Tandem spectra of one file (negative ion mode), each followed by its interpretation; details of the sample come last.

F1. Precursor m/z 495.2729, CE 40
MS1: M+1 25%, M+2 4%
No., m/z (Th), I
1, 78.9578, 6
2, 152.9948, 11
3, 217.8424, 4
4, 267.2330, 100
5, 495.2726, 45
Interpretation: Lipid: LPG 17:1 (C23H45O9P, [M-H]-). Eluted at 9.8 min.
Assigned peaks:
- 78.9578: O3P-
- 152.9948: C3H6O5P-
- 267.2330: C17H31O2-
- 495.2726: C23H44O9P- (precursor)

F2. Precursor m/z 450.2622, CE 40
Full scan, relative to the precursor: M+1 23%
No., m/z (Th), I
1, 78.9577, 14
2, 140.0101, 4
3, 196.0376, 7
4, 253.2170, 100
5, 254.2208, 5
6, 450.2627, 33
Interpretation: Fragments are those of a lysophosphatidylethanolamine. Mass fits LPE 16:1, C21H42NO7P, as [M-H]-. The chain is known only by its carbons and double bonds. Eluted at 9.8 min.
Assigned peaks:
- 78.9577: O3P-
- 253.2170: C16H29O2- (loss of C5H12NO5P)
- 450.2627: C21H41NO7P- (precursor)

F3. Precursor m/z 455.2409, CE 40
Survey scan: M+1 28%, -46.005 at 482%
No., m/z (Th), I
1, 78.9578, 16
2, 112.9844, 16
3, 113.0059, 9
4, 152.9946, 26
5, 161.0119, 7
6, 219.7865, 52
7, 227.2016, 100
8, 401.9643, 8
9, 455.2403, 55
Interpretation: The ion is C20H40O9P-. Likely class: Glycerophospholipids. This ion alone may not settle the call. (p = 0.94). Eluted at 9.9 min.
Assigned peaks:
- 78.9578: O3P-
- 152.9946: C3H6O5P-
- 227.2016: C14H27O2-
- 455.2403: C20H40O9P- (precursor)

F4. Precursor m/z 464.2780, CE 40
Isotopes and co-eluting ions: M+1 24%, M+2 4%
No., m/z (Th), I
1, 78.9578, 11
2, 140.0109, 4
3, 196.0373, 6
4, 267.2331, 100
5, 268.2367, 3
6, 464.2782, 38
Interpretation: lysophosphatidylethanolamine; LPE 17:1; C22H44NO7P; [M-H]-. Eluted at 9.8 min.
Assigned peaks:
- 78.9578: O3P-
- 267.2331: C17H31O2- (loss of C5H12NO5P)
- 464.2782: C22H43NO7P- (precursor)

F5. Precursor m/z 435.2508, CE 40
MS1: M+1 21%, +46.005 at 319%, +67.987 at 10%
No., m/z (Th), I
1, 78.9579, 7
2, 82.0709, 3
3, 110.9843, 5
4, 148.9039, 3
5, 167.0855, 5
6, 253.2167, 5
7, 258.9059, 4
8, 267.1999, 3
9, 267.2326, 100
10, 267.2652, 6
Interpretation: Lipid LPA 18:1 (C21H41O7P, [M-H]-); chains and positions are not fixed. (p = 0.91). Eluted at 9.7 min.
Assigned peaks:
- 78.9579: O3P-
- 110.9843: CH4O4P-
- 167.0855: C13H11-
- 253.2167: C16H29O2- (loss of C5H11O5P)
- 267.2326: C17H31O2- (loss of C4H9O5P)
- 267.2652: C18H35O- (loss of C3H5O6P)

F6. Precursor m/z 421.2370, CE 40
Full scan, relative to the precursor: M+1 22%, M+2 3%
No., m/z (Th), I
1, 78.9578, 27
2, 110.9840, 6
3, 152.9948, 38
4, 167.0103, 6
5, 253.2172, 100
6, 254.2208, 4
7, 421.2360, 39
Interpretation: Ion C20H38O7P-, likely [M-H]- of C20H39O7P; structure open. Likely class: Glycerophospholipids. (p = 0.97). Eluted at 9.8 min.
Assigned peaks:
- 78.9578: O3P-
- 110.9840: CH4O4P-
- 152.9948: C3H6O5P-
- 167.0103: C4H8O5P-
- 253.2172: C16H29O2- (loss of C4H9O5P)
- 421.2360: C20H38O7P- (precursor)
Candidates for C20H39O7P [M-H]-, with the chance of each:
- CCCCCCC=CCCCCCCCC(=O)OCC(O)COP(=O)(O)OC (in silico) (17%)
- CCCCCCC=CCCCCCCCC(=O)OC(CO)COP(=O)(O)OC (in silico) (4%)
- none of these (79%)

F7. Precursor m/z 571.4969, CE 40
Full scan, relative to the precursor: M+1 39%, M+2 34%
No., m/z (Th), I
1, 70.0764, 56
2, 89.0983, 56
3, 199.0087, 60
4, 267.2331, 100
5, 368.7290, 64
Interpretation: Ion C34H68ClN2O2-, likely [M+Cl]- of C34H68N2O2; structure open. This ion alone may not settle the call. (p = 0.90). Eluted at 9.8 min.
Assigned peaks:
- 89.0983: C5H13O-
- 267.2331: C17H31O2-

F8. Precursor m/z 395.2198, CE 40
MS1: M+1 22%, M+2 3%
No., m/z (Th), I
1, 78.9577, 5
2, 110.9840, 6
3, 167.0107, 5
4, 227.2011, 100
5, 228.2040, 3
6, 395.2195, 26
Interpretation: Ion C18H36O7P-, likely [M-H]- of C18H37O7P; structure open. Likely class: Glycerophospholipids. (p = 0.98). Eluted at 9.9 min.
Assigned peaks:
- 78.9577: O3P-
- 110.9840: CH4O4P-
- 227.2011: C14H27O2- (loss of C4H9O5P)
- 395.2195: C18H36O7P- (precursor)
Candidates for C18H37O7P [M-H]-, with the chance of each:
- CCCCCCCCCCCCCC(=O)OCC(O)COP(=O)(O)OC (in silico) (14%)
- (2-methoxy-3-phosphonooxypropyl) tetradecanoate, CCCCCCCCCCCCCC(=O)OCC(COP(=O)(O)O)OC (5%)
- CCCCCCCCCCCCCC(=O)OC(CO)COP(=O)(O)OC (in silico) (4%)
- none of these (77%)

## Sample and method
Species: Edwardsiella tarda
Instrument: Agilent 6470A
Material: Bacterial cells
Medium: M9 minimal medium
Treatment: exogenous L-arginine
Strain: ATCC 15947
Time: 5 h
Run details: sample source: Wild-type
Data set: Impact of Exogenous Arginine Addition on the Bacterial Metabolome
